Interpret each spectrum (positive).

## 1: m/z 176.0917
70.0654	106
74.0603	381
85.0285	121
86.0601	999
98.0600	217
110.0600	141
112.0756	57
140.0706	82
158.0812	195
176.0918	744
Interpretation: Composition C7H14NO4+; not identified further. Likely class: Organooxygen compounds. Possibly formed in the source. (p = 1.00). RT 0.8 min.
Annotated peaks: 176.0918: precursor; 158.0812: C7H12NO3+ (loss of H2O); 140.0706: C7H10NO2+ (loss of 2 H2O); 112.0756: C6H10NO+ (loss of CH2O2 + H2O); 110.0600: C6H8NO+ (loss of CH6O3); 98.0600: C5H8NO+ (loss of C2H6O3); 86.0601: C4H8NO+ (loss of C3H6O3); 85.0285: C4H5O2+ (loss of C3H9NO2); 74.0603: C3H8NO+; 70.0654: C4H8N+

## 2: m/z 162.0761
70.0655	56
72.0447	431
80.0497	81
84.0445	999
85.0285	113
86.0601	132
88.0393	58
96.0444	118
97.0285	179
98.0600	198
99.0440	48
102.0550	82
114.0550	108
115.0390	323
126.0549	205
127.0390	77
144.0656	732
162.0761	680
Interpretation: Composition C6H12NO4+; not identified further. (p = 1.00). RT 0.8 min.
Annotated peaks: 162.0761: precursor; 144.0656: C6H10NO3+ (loss of H2O); 127.0390: C6H7O3+ (loss of H2O + NH3); 126.0549: C6H8NO2+ (loss of 2 H2O); 115.0390: C5H7O3+ (loss of CH5NO); 114.0550: C5H8NO2+ (loss of CH4O2); 102.0550: C4H8NO2+ (loss of C2H4O2); 99.0440: C5H7O2+ (loss of CH5NO2); 98.0600: C5H8NO+ (loss of CH2O2 + H2O); 97.0285: C5H5O2+ (loss of CH7NO2); 96.0444: C5H6NO+ (loss of CH6O3); 88.0393: C3H6NO2+ (loss of C3H6O2); 86.0601: C4H8NO+ (loss of C2H4O3); 85.0285: C4H5O2+ (loss of C2H7NO2); 84.0445: C4H6NO+ (loss of C2H6O3); 80.0497: C5H6N+ (loss of CH6O4); 72.0447: C3H6NO+ (loss of C3H6O3); 70.0655: C4H8N+ (loss of C2H4O4)

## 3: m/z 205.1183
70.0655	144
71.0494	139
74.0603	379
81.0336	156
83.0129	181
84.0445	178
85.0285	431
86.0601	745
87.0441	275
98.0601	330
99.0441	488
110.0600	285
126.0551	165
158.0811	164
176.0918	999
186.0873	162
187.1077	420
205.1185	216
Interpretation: Composition C8H17N2O4+; not identified further. (p = 0.96). RT 0.8 min.
Annotated peaks: 187.1077: C8H15N2O3+ (loss of H2O); 176.0918: C7H14NO4+ (loss of CH3N); 158.0811: C7H12NO3+ (loss of CH5NO); 126.0551: C6H8NO2+ (loss of C2H9NO2); 110.0600: C6H8NO+ (loss of C2H9NO3); 99.0441: C5H7O2+; 98.0601: C5H8NO+; 87.0441: C4H7O2+; 86.0601: C4H8NO+; 85.0285: C4H5O2+; 84.0445: C4H6NO+; 83.0129: C4H3O2+; 81.0336: C5H5O+; 74.0603: C3H8NO+; 71.0494: C4H7O+; 70.0655: C4H8N+

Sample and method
Species: Ampelomyces
Acquired on: Q Exactive
Study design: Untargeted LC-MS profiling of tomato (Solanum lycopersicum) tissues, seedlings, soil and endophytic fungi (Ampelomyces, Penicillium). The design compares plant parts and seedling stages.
Material: fungal Filtrate
Extract: methanol-water (1:1)
Method: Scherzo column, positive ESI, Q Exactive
Study: Tomato Endophyte Positive Mode
Keywords: Tomato, Endophyte
